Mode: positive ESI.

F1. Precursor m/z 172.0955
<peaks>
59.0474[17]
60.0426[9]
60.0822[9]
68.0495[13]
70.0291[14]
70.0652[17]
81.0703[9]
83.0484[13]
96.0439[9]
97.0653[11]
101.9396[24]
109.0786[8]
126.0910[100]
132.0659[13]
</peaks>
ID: Ion C8H14NO3+, likely [M+H]+ of C8H13NO3; structure open. Elutes at 6.7 min.
Peak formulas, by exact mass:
  68.0495: C4H6N+
  70.0291: C3H4NO+
  70.0652: C4H8N+
  81.0703: C6H9+
  83.0484: C5H7O+
  96.0439: C5H6NO+
  97.0653: C6H9O+
  126.0910: C7H12NO+
  132.0659: C5H10NO3+

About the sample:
Study organism: Homo sapiens
Instrument: 6545 Q-TOF LC/MS
Preparation in this study: 5 million A549 cells extracted with cold methanol/water, lyophilized, redissolved in acetonitrile/water; Agilent 1290 UHPLC with Poroshell 120 SB-C18 column, Agilent 6545 Q-TOF.
Data set: Metabolomics Workbench ST001610 - GNPS Control (DMSO 0.1%; v/v) and 10 uM DRB18 treated A549 lung cancer cells in vitro for 48 hours
